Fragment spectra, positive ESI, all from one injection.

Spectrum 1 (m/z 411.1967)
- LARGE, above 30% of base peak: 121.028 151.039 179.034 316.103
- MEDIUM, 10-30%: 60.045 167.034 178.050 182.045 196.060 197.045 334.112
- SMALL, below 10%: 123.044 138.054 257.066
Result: Ion C16H31N2O10+, likely [M+NH4]+ of C16H27NO10; structure open. RT = 1.2 min.
Annotated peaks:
m/z 316.103 C13H18NO8+
m/z 196.060 C9H10NO4+
m/z 182.045 C8H8NO4+
m/z 179.034 C9H7O4+
m/z 178.050 C9H8NO3+
m/z 167.034 C8H7O4+
m/z 151.039 C8H7O3+
m/z 138.054 C7H8NO2+
m/z 123.044 C7H7O2+
m/z 121.028 C7H5O2+
m/z 60.045 C2H6NO+

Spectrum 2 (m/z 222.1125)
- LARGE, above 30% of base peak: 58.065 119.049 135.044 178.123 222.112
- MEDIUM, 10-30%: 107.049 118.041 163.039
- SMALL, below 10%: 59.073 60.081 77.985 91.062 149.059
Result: Composition C12H16NO3+; not identified further. RT = 1.3 min.
Annotated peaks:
m/z 222.112 C12H16NO3+ precursor
m/z 178.123 C11H16NO+
m/z 163.039 C9H7O3+
m/z 149.059 C9H9O2+
m/z 135.044 C8H7O2+
m/z 119.049 C8H7O+
m/z 118.041 C8H6O+•
m/z 107.049 C7H7O+
m/z 60.081 C3H10N+
m/z 58.065 C3H8N+

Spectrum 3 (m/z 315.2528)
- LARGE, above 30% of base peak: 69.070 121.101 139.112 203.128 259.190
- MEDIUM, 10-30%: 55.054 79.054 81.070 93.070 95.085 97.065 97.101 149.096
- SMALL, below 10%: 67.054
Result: C18H34O4, seen as [M+H]+. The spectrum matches Dibutyl sebacate, CCCCOC(=O)CCCCCCCCC(=O)OCCCC (MSI level 2). RT = 1.3 min.
Annotated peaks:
m/z 259.190 C14H27O4+ (*OC(=O)CCCCCCCCC(=O)OCCCC)
m/z 203.128 C10H19O4+
m/z 149.096 C10H13O+
m/z 139.112 C9H15O+
m/z 121.101 C9H13+
m/z 97.101 C7H13+
m/z 97.065 C6H9O+
m/z 95.085 C7H11+
m/z 93.070 C7H9+
m/z 81.070 C6H9+
m/z 79.054 C6H7+
m/z 69.070 C5H9+
m/z 67.054 C5H7+
m/z 55.054 C4H7+

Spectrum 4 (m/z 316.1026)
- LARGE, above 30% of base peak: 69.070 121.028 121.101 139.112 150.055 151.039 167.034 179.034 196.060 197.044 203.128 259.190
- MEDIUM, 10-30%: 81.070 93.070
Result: Composition C13H18NO8+; not identified further. RT = 1.2 min.
Chance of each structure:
N-Acetyl-9-O-acetylneuraminic acid, CC(=O)NC1C(O)CC(O)(C(=O)O)OC1C(O)C(O)COC(C)=O as [M+H-2H2O]+ (20%)
5-N-Acetyl-9-O-acetyl-2-deoxy-2,3-didehydro-neuraminic acid, CC(=O)NC1C(O)C=C(C(=O)O)OC1C(O)C(O)COC(C)=O as [M+H-H2O]+ (13%)
CC(=O)NC1C(O)CC2(OC(C)=O)OC1C(C(O)CO)OC2=O as [M+H-H2O]+ (3%)
something else (64%)
Annotated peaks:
m/z 197.044 C9H9O5+
m/z 196.060 C9H10NO4+
m/z 179.034 C9H7O4+
m/z 167.034 C8H7O4+
m/z 151.039 C8H7O3+
m/z 150.055 C8H8NO2+
m/z 139.112 C9H15O+
m/z 121.101 C9H13+
m/z 121.028 C7H5O2+
m/z 93.070 C7H9+
m/z 81.070 C6H9+
m/z 69.070 C5H9+

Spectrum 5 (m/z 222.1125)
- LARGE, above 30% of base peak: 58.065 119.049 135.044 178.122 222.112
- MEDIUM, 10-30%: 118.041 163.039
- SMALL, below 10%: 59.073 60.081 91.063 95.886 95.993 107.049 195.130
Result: Composition C12H16NO3+; not identified further. RT = 1.2 min.
Annotated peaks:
m/z 222.112 C12H16NO3+ precursor
m/z 178.122 C11H16NO+
m/z 163.039 C9H7O3+
m/z 135.044 C8H7O2+
m/z 119.049 C8H7O+
m/z 118.041 C8H6O+•
m/z 107.049 C7H7O+
m/z 60.081 C3H10N+
m/z 58.065 C3H8N+

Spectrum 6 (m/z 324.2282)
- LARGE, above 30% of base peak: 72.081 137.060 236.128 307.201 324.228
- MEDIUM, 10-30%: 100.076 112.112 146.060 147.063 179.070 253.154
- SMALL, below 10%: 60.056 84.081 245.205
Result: Ion C17H30N3O3+, likely [M+H]+ of C17H29N3O3; structure open. RT = 1.2 min.
Chance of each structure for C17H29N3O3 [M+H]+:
COc1cc(CCC(=O)NCCCNCCCCN)ccc1O (in silico) (19%)
COc1cc(CCC(=O)NCCCCNCCCN)ccc1O (in silico) (3%)
something else (78%)
Annotated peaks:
m/z 324.228 C17H30N3O3+ precursor
m/z 307.201 C17H27N2O3+
m/z 253.154 C13H21N2O3+
m/z 236.128 C13H18NO3+
m/z 179.070 C10H11O3+
m/z 146.060 C9H8NO+
m/z 137.060 C8H9O2+
m/z 112.112 C7H14N+
m/z 100.076 C5H10NO+
m/z 84.081 C5H10N+
m/z 72.081 C4H10N+

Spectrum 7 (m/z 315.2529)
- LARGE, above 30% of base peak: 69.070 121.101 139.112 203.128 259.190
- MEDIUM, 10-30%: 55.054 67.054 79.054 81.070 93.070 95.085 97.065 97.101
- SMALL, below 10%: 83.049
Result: Neutral formula C18H34O4 ([M+H]+); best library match Dibutyl sebacate, SMILES CCCCOC(=O)CCCCCCCCC(=O)OCCCC. Isomers are not excluded. RT = 1.2 min.
Annotated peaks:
m/z 259.190 C14H27O4+ (*OC(=O)CCCCCCCCC(=O)OCCCC)
m/z 203.128 C10H19O4+
m/z 139.112 C9H15O+
m/z 121.101 C9H13+
m/z 97.101 C7H13+
m/z 97.065 C6H9O+
m/z 95.085 C7H11+
m/z 93.070 C7H9+
m/z 83.049 C5H7O+
m/z 81.070 C6H9+
m/z 79.054 C6H7+
m/z 69.070 C5H9+
m/z 67.054 C5H7+
m/z 55.054 C4H7+

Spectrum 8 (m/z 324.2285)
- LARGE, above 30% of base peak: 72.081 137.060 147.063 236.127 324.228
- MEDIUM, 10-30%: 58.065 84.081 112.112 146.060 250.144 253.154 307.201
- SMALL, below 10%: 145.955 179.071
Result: Ion C17H30N3O3+, likely [M+H]+ of C17H29N3O3; structure open. Likely class: Phenols. RT = 1.3 min.
Chance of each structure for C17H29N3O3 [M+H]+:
COc1cc(CCC(=O)NCCCCNCCCN)ccc1O (in silico) (11%)
COc1cc(CCC(=O)NCCCNCCCCN)ccc1O (in silico) (9%)
something else (80%)
Annotated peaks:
m/z 324.228 C17H30N3O3+ precursor
m/z 307.201 C17H27N2O3+
m/z 253.154 C13H21N2O3+
m/z 250.144 C14H20NO3+
m/z 236.127 C13H18NO3+
m/z 179.071 C10H11O3+
m/z 146.060 C9H8NO+
m/z 137.060 C8H9O2+
m/z 112.112 C7H14N+
m/z 84.081 C5H10N+
m/z 72.081 C4H10N+
m/z 58.065 C3H8N+

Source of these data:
Species: Mus musculus
MS platform: Q Exactive
Run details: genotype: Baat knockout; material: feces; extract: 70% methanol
Project: BAAT knockout mouse metabolome
Repository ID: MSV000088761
